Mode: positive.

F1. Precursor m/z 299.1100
mz[299.110]=1.000(C12H20NaO7+ (precursor)) mz[213.073]=0.399(C8H14NaO5+ (C4H6O2 lost)) mz[195.063]=0.238(C8H12NaO4+) mz[263.128]=0.073 mz[217.122]=0.067 mz[235.133]=0.066 mz[221.117]=0.052 mz[217.087]=0.051 mz[119.086]=0.050(C9H11+) mz[133.101]=0.050(C10H13+) mz[175.112]=0.048 mz[109.065]=0.046(C7H9O+) mz[189.127]=0.045 mz[127.037]=0.043(C4H8NaO3+) mz[107.086]=0.042(C8H11+) mz[91.055]=0.040(C7H7+) mz[203.107]=0.040 mz[189.091]=0.038 mz[123.081]=0.037(C8H11O+) mz[147.117]=0.037(C11H15+) mz[93.070]=0.037(C7H9+) mz[281.140]=0.037 mz[157.101]=0.037(C12H13+) mz[105.070]=0.036(C8H9+) mz[161.096]=0.036(C11H13O+) mz[245.117]=0.036 mz[282.140]=0.036 mz[121.101]=0.036(C9H13+) mz[95.086]=0.035(C7H11+) mz[171.117]=0.035 mz[135.080]=0.034(C9H11O+) mz[264.129]=0.034 mz[165.091]=0.034(C10H13O2+) mz[147.080]=0.033(C10H11O+) mz[193.122]=0.032 mz[99.045]=0.032(C5H7O2+)
ID: Likely formula C12H20O7 ([M+Na]+, ion C12H20NaO7+). It comes off at 4.9 min.
Candidates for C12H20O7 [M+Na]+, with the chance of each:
49% 3R-[3R-(3R-Hydroxybutyryloxy)-butyryloxy)buteric acid, CC(O)CC(=O)OC(C)CC(=O)OC(C)CC(=O)O
51% other

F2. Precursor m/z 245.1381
mz[125.096]=1.000(C8H13O+) mz[97.102]=0.788(C7H13+) mz[189.112]=0.646(C9H17O4+ (C3H4O lost)) mz[245.139]=0.574(C12H21O5+ (precursor)) mz[227.129]=0.421(C12H19O4+ (H2O lost)) mz[107.086]=0.305(C8H11+) mz[171.102]=0.283(C9H15O3+ (C3H6O2 lost)) mz[83.086]=0.199(C6H11+) mz[199.112]=0.150 mz[79.055]=0.146(C6H7+) mz[81.070]=0.139(C6H9+) mz[93.070]=0.137(C7H9+) mz[135.081]=0.119(C9H11O+) mz[153.091]=0.111(C9H13O2+ (C3H8O3 lost)) mz[85.029]=0.093(C4H5O2+) mz[121.101]=0.089(C9H13+) mz[227.108]=0.084 mz[143.085]=0.080(C11H11+) mz[109.101]=0.079(C8H13+) mz[157.101]=0.074 mz[95.086]=0.071(C7H11+) mz[143.107]=0.070(C8H15O2+) mz[185.096]=0.067 mz[163.112]=0.063(C11H15O+ (CH6O4 lost)) mz[119.086]=0.061(C9H11+) mz[111.081]=0.060(C7H11O+) mz[135.117]=0.059(C10H15+) mz[105.070]=0.057(C8H9+) mz[83.050]=0.056(C5H7O+) mz[181.122]=0.055(C11H17O2+ (CH2O2 + H2O lost)) mz[185.132]=0.055 mz[131.086]=0.054(C10H11+) mz[145.101]=0.053(C11H13+) mz[171.117]=0.053 mz[171.081]=0.050 mz[149.097]=0.046(C10H13O+ (C2H8O4 lost))
ID: Composition C12H21O5+; not identified further. It comes off at 4.9 min.

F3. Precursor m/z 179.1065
mz[179.106]=1.000(C11H15O2+ (precursor)) mz[133.101]=0.586(C10H13+ (CH2O2 lost)) mz[107.086]=0.283(C8H11+ (C3H4O2 lost)) mz[161.096]=0.263(C11H13O+ (H2O lost)) mz[105.070]=0.231(C8H9+ (C3H6O2 lost)) mz[119.086]=0.174(C9H11+ (C2H4O2 lost)) mz[137.096]=0.127(C9H13O+ (C2H2O lost)) mz[93.070]=0.126(C7H9+ (C4H6O2 lost)) mz[91.055]=0.115(C7H7+ (C4H8O2 lost)) mz[151.112]=0.111(C10H15O+ (CO lost)) mz[121.065]=0.093(C8H9O+ (C3H6O lost)) mz[95.050]=0.089(C6H7O+ (C5H8O lost)) mz[133.065]=0.072(C9H9O+ (C2H6O lost)) mz[109.101]=0.070(C8H13+ (C3H2O2 lost)) mz[123.081]=0.070(C8H11O+ (C3H4O lost)) mz[161.060]=0.065 mz[109.065]=0.064(C7H9O+ (C4H6O lost)) mz[81.071]=0.055(C6H9+ (C5H6O2 lost)) mz[79.055]=0.047(C6H7+) mz[151.076]=0.047(C9H11O2+ (C2H4 lost)) mz[95.086]=0.046(C7H11+ (C4H4O2 lost)) mz[137.060]=0.043(C8H9O2+ (C3H6 lost)) mz[121.101]=0.041(C9H13+ (C2H2O2 lost)) mz[123.117]=0.041(C9H15+ (C2O2 lost)) mz[135.117]=0.040(C10H15+ (CO2 lost)) mz[143.085]=0.032(C11H11+ (2 H2O lost)) mz[97.040]=0.031 mz[123.044]=0.028(C7H7O2+ (C4H8 lost)) mz[161.132]=0.024 mz[119.049]=0.024(C8H7O+ (C3H8O lost))
ID: Composition C11H15O2+; not identified further. It comes off at 4.9 min.

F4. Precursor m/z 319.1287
mz[301.118]=1.000(C16H17N2O4+ (H2O lost)) mz[216.102]=0.525(C13H14NO2+) mz[273.123]=0.370(C15H17N2O3+ (CH2O2 lost)) mz[258.112]=0.310(C15H16NO3+ (CH3NO2 lost)) mz[245.138]=0.287 mz[121.101]=0.204(C9H13+) mz[241.097]=0.171(C14H13N2O2+ (C2H6O3 lost)) mz[145.101]=0.166(C11H13+) mz[205.098]=0.160(C11H13N2O2+) mz[163.112]=0.142(C11H15O+) mz[283.106]=0.132 mz[301.150]=0.127 mz[255.139]=0.127 mz[259.107]=0.125 mz[107.086]=0.125(C8H11+) mz[273.151]=0.119 mz[119.086]=0.114(C9H11+) mz[139.112]=0.114(C9H15O+) mz[213.127]=0.109(C15H17O+) mz[159.117]=0.108(C12H15+) mz[171.117]=0.106(C13H15+) mz[93.070]=0.103(C7H9+) mz[157.101]=0.102(C12H13+) mz[109.065]=0.102(C7H9O+) mz[188.107]=0.101(C12H14NO+) mz[95.086]=0.098(C7H11+) mz[255.111]=0.097 mz[95.050]=0.094(C6H7O+) mz[131.086]=0.093(C10H11+) mz[81.071]=0.093(C6H9+) mz[133.101]=0.091(C10H13+) mz[283.135]=0.090 mz[199.112]=0.089(C14H15O+) mz[105.070]=0.088(C8H9+) mz[231.137]=0.085 mz[175.112]=0.084(C12H15O+)
ID: Composition C16H19N2O5+; not identified further. It comes off at 5.1 min.

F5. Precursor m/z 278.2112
mz[278.211]=1.000(C17H28NO2+ (precursor)) mz[119.086]=0.548(C9H11+) mz[91.055]=0.513(C7H7+) mz[186.149]=0.177(C10H20NO2+ (C7H8 lost)) mz[260.129]=0.099 mz[158.117]=0.068(C8H16NO2+) mz[136.112]=0.067(C9H14N+) mz[232.132]=0.041 mz[232.097]=0.040 mz[260.092]=0.037 mz[197.117]=0.032 mz[97.102]=0.032(C7H13+) mz[115.076]=0.027(C6H11O2+) mz[218.117]=0.025 mz[125.096]=0.025(C8H13O+) mz[117.070]=0.023(C9H9+) mz[86.061]=0.022(C4H8NO+)
ID: Composition C17H28NO2+; not identified further. It comes off at 4.8 min.
Candidates, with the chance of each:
11% C[N+](C)(CCCCCCCC(=O)O)Cc1ccccc1 as [M]+ (in silico)
5% 10-(benzylamino)decanoic acid, O=C(O)CCCCCCCCCNCc1ccccc1 as [M+H]+
84% other

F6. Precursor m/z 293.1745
mz[257.153]=1.000(C17H21O2+ (2 H2O lost)) mz[215.143]=0.748(C15H19O+ (C2H6O3 lost)) mz[239.143]=0.734(C17H19O+ (3 H2O lost)) mz[197.132]=0.395(C15H17+ (C2H8O4 lost)) mz[155.086]=0.224(C12H11+) mz[221.133]=0.221(C17H17+ (H8O4 lost)) mz[275.165]=0.190(C17H23O3+ (H2O lost)) mz[127.075]=0.183(C7H11O2+) mz[81.070]=0.182(C6H9+) mz[187.112]=0.181(C13H15O+) mz[275.130]=0.169 mz[229.158]=0.169(C16H21O+ (CH2O2 + H2O lost)) mz[109.065]=0.156(C7H9O+) mz[229.122]=0.143(C15H17O2+ (C2H8O2 lost)) mz[211.148]=0.136(C16H19+ (CH6O4 lost)) mz[173.096]=0.131(C12H13O+) mz[205.122]=0.124(C13H17O2+ (C4H8O2 lost)) mz[247.132]=0.124 mz[149.096]=0.122(C10H13O+) mz[171.117]=0.121(C13H15+) mz[159.117]=0.116(C12H15+) mz[119.086]=0.116(C9H11+) mz[157.101]=0.114(C12H13+) mz[199.112]=0.111(C14H15O+ (C3H10O3 lost)) mz[215.110]=0.106 mz[293.178]=0.106(C17H25O4+ (precursor)) mz[105.070]=0.101(C8H9+) mz[145.101]=0.101(C11H13+) mz[169.101]=0.099 mz[161.096]=0.095(C11H13O+) mz[131.086]=0.094(C10H11+) mz[201.127]=0.092(C14H17O+ (C3H8O3 lost)) mz[123.081]=0.091(C8H11O+) mz[217.122]=0.091(C14H17O2+ (C3H8O2 lost)) mz[159.080]=0.087(C11H11O+) mz[107.086]=0.080(C8H11+)
ID: Composition C17H25O4+; not identified further. It comes off at 5.1 min.

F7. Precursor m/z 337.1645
mz[337.164]=1.000(C18H25O6+ (precursor)) mz[319.155]=0.526(C18H23O5+ (H2O lost)) mz[301.144]=0.501(C18H21O4+ (2 H2O lost)) mz[273.149]=0.443(C17H21O3+ (CH2O2 + H2O lost)) mz[255.138]=0.325(C17H19O2+ (CH6O4 lost)) mz[171.117]=0.294(C13H15+) mz[213.128]=0.289(C15H17O+) mz[107.086]=0.288(C8H11+) mz[145.101]=0.277(C11H13+) mz[157.101]=0.272(C12H13+) mz[231.137]=0.256 mz[273.114]=0.250 mz[109.065]=0.245(C7H9O+) mz[95.050]=0.240(C6H7O+) mz[161.096]=0.239(C11H13O+) mz[259.134]=0.235(C16H19O3+ (C2H6O3 lost)) mz[173.096]=0.234(C12H13O+) mz[159.117]=0.229(C12H15+) mz[291.124]=0.228 mz[169.099]=0.225 mz[291.160]=0.223(C17H23O4+ (CH2O2 lost)) mz[185.132]=0.221(C14H17+) mz[319.120]=0.221 mz[93.070]=0.220(C7H9+) mz[227.143]=0.216(C16H19O+) mz[199.112]=0.213(C14H15O+) mz[135.081]=0.211(C9H11O+) mz[245.116]=0.204 mz[203.106]=0.203(C13H15O2+) mz[187.111]=0.199(C13H15O+) mz[105.070]=0.199(C8H9+) mz[123.081]=0.199(C8H11O+) mz[215.107]=0.199(C14H15O2+) mz[175.112]=0.195(C12H15O+) mz[119.086]=0.194(C9H11+) mz[217.122]=0.193(C14H17O2+)
ID: Likely formula C18H24O6 ([M+H]+, ion C18H25O6+). It comes off at 5.1 min.

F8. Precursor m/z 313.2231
mz[313.223]=1.000(C15H29N4O3+ (precursor)) mz[128.082]=0.139(C5H10N3O+) mz[145.109]=0.102(C5H13N4O+) mz[295.213]=0.085(C15H27N4O2+ (H2O lost)) mz[110.072]=0.051(C5H8N3+) mz[109.101]=0.022(C8H13+) mz[277.143]=0.015 mz[231.138]=0.014 mz[217.122]=0.012 mz[203.106]=0.012 mz[249.111]=0.012 mz[109.065]=0.012(C7H9O+) mz[161.096]=0.012(C11H13O+) mz[231.102]=0.011 mz[137.060]=0.011(C8H9O2+) mz[81.070]=0.010(C6H9+) mz[119.086]=0.010(C9H11+) mz[133.101]=0.010(C10H13+) mz[169.109]=0.010(C7H13N4O+) mz[111.056]=0.009(C5H7N2O+) mz[139.015]=0.009 mz[175.111]=0.009(C12H15O+) mz[189.091]=0.009 mz[277.107]=0.009 mz[249.149]=0.009 mz[259.133]=0.009 mz[107.086]=0.009(C8H11+) mz[93.070]=0.008(C7H9+) mz[85.076]=0.008(C4H9N2+) mz[221.116]=0.008 mz[123.081]=0.008(C8H11O+) mz[157.101]=0.008(C12H13+) mz[95.049]=0.008(C6H7O+) mz[99.045]=0.008(C5H7O2+) mz[105.070]=0.008(C8H9+) mz[97.065]=0.008(C6H9O+)
ID: Ion formula probably C15H29N4O3+. It comes off at 4.9 min.

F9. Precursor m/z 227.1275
mz[227.128]=1.000(C12H19O4+ (precursor)) mz[125.096]=0.523(C8H13O+) mz[107.086]=0.373(C8H11+) mz[121.101]=0.364(C9H13+) mz[163.112]=0.357(C11H15O+ (CH2O2 + H2O lost)) mz[209.118]=0.350(C12H17O3+ (H2O lost)) mz[149.096]=0.279(C10H13O+ (C2H6O3 lost)) mz[97.102]=0.274(C7H13+) mz[191.107]=0.266(C12H15O2+ (2 H2O lost)) mz[181.122]=0.255(C11H17O2+ (CH2O2 lost)) mz[93.070]=0.240(C7H9+) mz[123.081]=0.232(C8H11O+) mz[167.106]=0.220(C10H15O2+ (C2H4O2 lost)) mz[135.080]=0.217(C9H11O+ (C3H8O3 lost)) mz[81.070]=0.206(C6H9+) mz[109.102]=0.204(C8H13+) mz[109.065]=0.193(C7H9O+) mz[189.112]=0.174(C9H17O4+ (C3H2 lost)) mz[153.091]=0.171(C9H13O2+ (C3H6O2 lost)) mz[95.086]=0.169(C7H11+) mz[97.065]=0.164(C6H9O+) mz[145.101]=0.162(C11H13+ (CH6O4 lost)) mz[79.055]=0.155(C6H7+) mz[167.070]=0.141(C9H11O3+ (C3H8O lost)) mz[135.117]=0.135(C10H15+ (C2H4O4 lost)) mz[181.086]=0.135(C10H13O3+ (C2H6O lost)) mz[100.112]=0.133 mz[85.065]=0.130(C5H9O+) mz[121.065]=0.129(C8H9O+) mz[99.044]=0.127(C5H7O2+) mz[95.050]=0.123(C6H7O+) mz[85.029]=0.119(C4H5O2+) mz[151.076]=0.118(C9H11O2+ (C3H8O2 lost)) mz[105.070]=0.115(C8H9+) mz[91.055]=0.114(C7H7+) mz[111.081]=0.113(C7H11O+)
ID: Composition C12H19O4+; not identified further. It comes off at 4.9 min.

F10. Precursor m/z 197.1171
mz[179.107]=1.000(C11H15O2+ (H2O lost)) mz[197.117]=0.857(C11H17O3+ (precursor)) mz[135.117]=0.507(C10H15+ (CH2O3 lost)) mz[133.101]=0.399(C10H13+ (CH2O2 + H2O lost)) mz[107.086]=0.389(C8H11+ (C3H6O3 lost)) mz[161.096]=0.329(C11H13O+ (2 H2O lost)) mz[137.096]=0.177(C9H13O+ (C2H4O2 lost)) mz[93.070]=0.159(C7H9+) mz[151.112]=0.120(C10H15O+ (CH2O2 lost)) mz[105.070]=0.103(C8H9+ (C3H8O3 lost)) mz[109.101]=0.099(C8H13+ (C3H4O3 lost)) mz[119.086]=0.096(C9H11+ (C2H6O3 lost)) mz[121.065]=0.081(C8H9O+ (C3H8O2 lost)) mz[100.113]=0.079 mz[91.055]=0.072(C7H7+) mz[109.065]=0.070(C7H9O+ (C4H8O2 lost)) mz[95.086]=0.069(C7H11+) mz[95.050]=0.067(C6H7O+) mz[111.081]=0.063 mz[123.081]=0.061(C8H11O+ (C3H6O2 lost)) mz[81.070]=0.055(C6H9+) mz[137.060]=0.051(C8H9O2+ (C3H8O lost)) mz[151.075]=0.045(C9H11O2+ (C2H6O lost)) mz[139.075]=0.045 mz[112.112]=0.045 mz[123.117]=0.044(C9H15+ (C2H2O3 lost))
ID: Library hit: Loliolide; C11H16O3; [M+H]+; CC1(C)CC(O)CC2(C)OC(=O)C=C12. Compound class: Organoheterocyclic compounds / Benzofurans. It comes off at 5.0 min.

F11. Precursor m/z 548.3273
mz[89.060]=1.000(C4H9O2+) mz[117.055]=0.800(C5H9O3+) mz[133.086]=0.659(C6H13O3+) mz[87.045]=0.232(C4H7O2+) mz[177.113]=0.194(C8H17O4+) mz[103.039]=0.151(C4H7O3+) mz[161.081]=0.103(C7H13O4+) mz[103.076]=0.096(C5H11O2+) mz[131.070]=0.078(C6H11O3+) mz[109.065]=0.063(C7H9O+) mz[99.045]=0.062(C5H7O2+) mz[205.107]=0.061(C9H17O5+) mz[95.050]=0.058(C6H7O+) mz[111.044]=0.055(C6H7O2+) mz[83.050]=0.050(C5H7O+) mz[137.060]=0.048(C8H9O2+) mz[147.102]=0.045(C7H15O3+) mz[81.071]=0.042(C6H9+) mz[125.060]=0.041(C7H9O2+) mz[145.102]=0.041(C11H13+)
ID: Likely formula C23H46O13 ([M+NH4]+, ion C23H50NO13+). It comes off at 4.9 min.
Candidates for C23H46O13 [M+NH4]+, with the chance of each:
27% COC(=O)COCCOCCOCCOCCOCCOCCOCCOCCOCCOCCO
20% O=C(O)CCOCCOCCOCCOCCOCCOCCOCCOCCOCCOCCO
53% other

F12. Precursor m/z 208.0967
mz[148.076]=1.000(C9H10NO+ (C2H4O2 lost)) mz[208.096]=0.811(C11H14NO3+ (precursor)) mz[105.070]=0.518(C8H9+) mz[128.071]=0.401(C6H10NO2+ (C5H4O lost)) mz[81.034]=0.229(C5H5O+) mz[180.102]=0.170(C10H14NO2+ (CO lost)) mz[138.091]=0.141(C8H12NO+ (C3H2O2 lost)) mz[162.090]=0.138 mz[140.071]=0.125(C7H10NO2+ (C4H4O lost)) mz[190.122]=0.091 mz[190.085]=0.085 mz[84.960]=0.076 mz[124.076]=0.075(C7H10NO+ (C4H4O2 lost)) mz[111.045]=0.053(C6H7O2+ (C5H7NO lost)) mz[166.086]=0.049(C9H12NO2+ (C2H2O lost)) mz[134.096]=0.047(C9H12N+ (C2H2O3 lost)) mz[130.065]=0.043(C9H8N+ (C2H6O3 lost)) mz[152.070]=0.041(C8H10NO2+ (C3H4O lost))
ID: Composition C11H14NO3+; not identified further. It comes off at 5.0 min.

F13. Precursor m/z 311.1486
mz[233.117]=1.000(C14H17O3+ (C2H6O3 lost)) mz[293.139]=0.723(C16H21O5+ (H2O lost)) mz[275.128]=0.703(C16H19O4+ (2 H2O lost)) mz[247.132]=0.695(C15H19O3+ (CH2O2 + H2O lost)) mz[311.147]=0.475(C16H23O6+ (precursor)) mz[229.122]=0.432(C15H17O2+ (CH6O4 lost)) mz[127.076]=0.388(C7H11O2+) mz[159.117]=0.379(C12H15+) mz[139.075]=0.374(C8H11O2+) mz[187.112]=0.363(C13H15O+) mz[265.144]=0.360 mz[205.122]=0.320(C13H17O2+) mz[109.065]=0.309(C7H9O+) mz[219.137]=0.304(C14H19O2+ (C2H4O4 lost)) mz[215.107]=0.301(C14H15O2+ (C2H8O4 lost)) mz[177.091]=0.298(C11H13O2+) mz[149.096]=0.289 mz[107.086]=0.282(C8H11+) mz[161.096]=0.276(C11H13O+) mz[191.107]=0.271(C12H15O2+) mz[145.101]=0.270(C11H13+) mz[201.127]=0.251(C14H17O+) mz[119.086]=0.241(C9H11+) mz[81.070]=0.236(C6H9+) mz[123.081]=0.226(C8H11O+) mz[105.070]=0.220(C8H9+) mz[133.101]=0.218(C10H13+) mz[149.060]=0.216(C9H9O2+) mz[147.080]=0.214(C10H11O+) mz[173.096]=0.211(C12H13O+) mz[125.060]=0.207(C7H9O2+) mz[95.050]=0.203(C6H7O+) mz[275.164]=0.200 mz[121.065]=0.199(C8H9O+) mz[93.070]=0.197(C7H9+) mz[135.081]=0.197(C9H11O+)
ID: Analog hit: Verrucarol | CC1=CC2OC3CC(O)C(C)(C2(CO)CC1)C31CO1 | [M+H]+ | delta +43.9898 | +CO2. Formula C16H22O6, [M+H]+. The scaffold is a hypothesis. It comes off at 5.0 min.

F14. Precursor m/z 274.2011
mz[274.201]=1.000(C14H28NO4+ (precursor)) mz[214.180]=0.910(C12H24NO2+ (C2H4O2 lost)) mz[116.071]=0.620(C5H10NO2+) mz[102.055]=0.305(C4H8NO2+) mz[162.076]=0.113(C6H12NO4+) mz[84.045]=0.070(C4H6NO+) mz[239.128]=0.055
ID: Composition C14H28NO4+; not identified further. Likely class: Carboxylic acids and derivatives. It comes off at 5.1 min.

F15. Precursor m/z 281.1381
mz[281.138]=1.000(C15H21O5+ (precursor)) mz[263.129]=0.944(C15H19O4+ (H2O lost)) mz[217.122]=0.864(C14H17O2+ (CH2O2 + H2O lost)) mz[245.117]=0.605(C15H17O3+ (2 H2O lost)) mz[175.112]=0.572(C12H15O+) mz[235.132]=0.562(C14H19O3+ (CH2O2 lost)) mz[203.107]=0.554(C13H15O2+ (C2H6O3 lost)) mz[221.116]=0.414 mz[157.101]=0.358(C12H13+) mz[189.127]=0.345(C13H17O+ (C2H4O4 lost)) mz[171.117]=0.332(C13H15+) mz[161.096]=0.329(C11H13O+) mz[199.112]=0.329(C14H15O+ (CH6O4 lost)) mz[119.086]=0.328(C9H11+) mz[133.101]=0.325(C10H13+) mz[107.086]=0.306(C8H11+) mz[147.117]=0.285(C11H15+) mz[189.091]=0.280(C12H13O2+ (C3H8O3 lost)) mz[123.081]=0.273(C8H11O+) mz[147.081]=0.269(C10H11O+) mz[109.065]=0.269(C7H9O+) mz[105.070]=0.257(C8H9+) mz[131.086]=0.257(C10H11+) mz[99.045]=0.252(C5H7O2+) mz[135.081]=0.248(C9H11O+) mz[159.117]=0.246(C12H15+) mz[145.101]=0.242(C11H13+) mz[93.070]=0.239(C7H9+) mz[173.096]=0.231(C12H13O+) mz[143.085]=0.227(C11H11+) mz[113.060]=0.218(C6H9O2+) mz[263.165]=0.216 mz[121.101]=0.209(C9H13+) mz[163.075]=0.208(C10H11O2+) mz[95.050]=0.206(C6H7O+) mz[95.086]=0.197(C7H11+)
ID: Likely formula C15H20O5 ([M+H]+, ion C15H21O5+). It comes off at 5.0 min.

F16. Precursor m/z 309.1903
mz[117.055]=1.000(C5H9O3+) mz[131.070]=0.181(C6H11O3+) mz[245.118]=0.125 mz[291.124]=0.117 mz[263.129]=0.089 mz[217.122]=0.086 mz[203.107]=0.083 mz[273.113]=0.077 mz[291.162]=0.072 mz[273.149]=0.071 mz[175.112]=0.063(C12H15O+) mz[119.086]=0.058(C9H11+) mz[231.101]=0.057 mz[103.076]=0.057(C5H11O2+) mz[157.101]=0.056(C12H13+) mz[161.096]=0.054(C11H13O+) mz[245.154]=0.054 mz[171.117]=0.053 mz[99.044]=0.052(C5H7O2+) mz[185.096]=0.051 mz[107.086]=0.050(C8H11+) mz[199.112]=0.050 mz[93.070]=0.050(C7H9+) mz[109.065]=0.050(C7H9O+) mz[81.071]=0.049(C6H9+) mz[95.050]=0.049(C6H7O+) mz[117.091]=0.049(C6H13O2+) mz[149.096]=0.048(C10H13O+) mz[101.060]=0.048(C5H9O2+) mz[159.117]=0.048(C12H15+) mz[145.101]=0.047(C11H13+) mz[189.127]=0.046(C13H17O+) mz[133.101]=0.046(C10H13+) mz[105.070]=0.045(C8H9+) mz[147.080]=0.045(C10H11O+) mz[227.107]=0.043
ID: Likely formula C14H28O7 ([M+H]+, ion C14H29O7+). It comes off at 4.9 min.

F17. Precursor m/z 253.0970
mz[180.081]=1.000(C13H10N+ (C2H3NO2 lost)) mz[210.091]=0.699(C14H12NO+ (HNCO lost)) mz[182.096]=0.207(C13H12N+ (C2HNO2 lost)) mz[207.101]=0.183 mz[235.132]=0.103 mz[189.091]=0.078 mz[217.122]=0.075 mz[161.096]=0.070 mz[189.127]=0.070 mz[208.076]=0.069(C14H10NO+ (CH3NO lost)) mz[195.102]=0.068 mz[235.096]=0.063 mz[133.101]=0.059 mz[175.112]=0.058 mz[119.086]=0.056 mz[147.117]=0.046 mz[147.080]=0.046 mz[193.122]=0.045 mz[179.106]=0.045 mz[165.091]=0.043 mz[105.070]=0.041(C8H9+) mz[107.086]=0.040
ID: Likely formula C15H12N2O2 ([M+H]+, ion C15H13N2O2+). It comes off at 4.8 min.
Candidates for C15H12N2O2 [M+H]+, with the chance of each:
21% Oxcarbazepine, NC(=O)N1c2ccccc2CC(=O)c2ccccc21
7% Carbamazepine-10,11-epoxide, NC(=O)N1c2ccccc2C2OC2c2ccccc21
5% NC(=O)N1C2=CC3OC3C=C2C=Cc2ccccc21
67% other

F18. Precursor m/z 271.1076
mz[180.081]=1.000(C13H10N+ (C2H5NO3 lost)) mz[210.091]=0.661(C14H12NO+ (CH3NO2 lost)) mz[254.081]=0.547(C15H12NO3+ (NH3 lost)) mz[182.096]=0.199(C13H12N+ (C2H3NO3 lost)) mz[253.097]=0.086(C15H13N2O2+ (H2O lost)) mz[208.076]=0.063(C14H10NO+ (CH5NO2 lost)) mz[207.102]=0.041
ID: [M+H]+ of 10,11-Dihydro-10,11-dihydroxycarbamazepine (C15H14N2O3); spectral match. OC1c2ccccc2N(C(N)=O)c2ccccc2C1O. Class: Organoheterocyclic compounds > Benzazepines. It comes off at 4.8 min.

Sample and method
Source given for the study: environmental samples
Mass spectrometer: Q Exactive
This injection: extract: solid phase extraction (PPL), methanol elution; setting: nearshore; depth (m): 11; method: C18 reverse phase, Q Exactive; material: seawater dissolved organic matter
Data set: DOM samples from Aruba 2019
Repository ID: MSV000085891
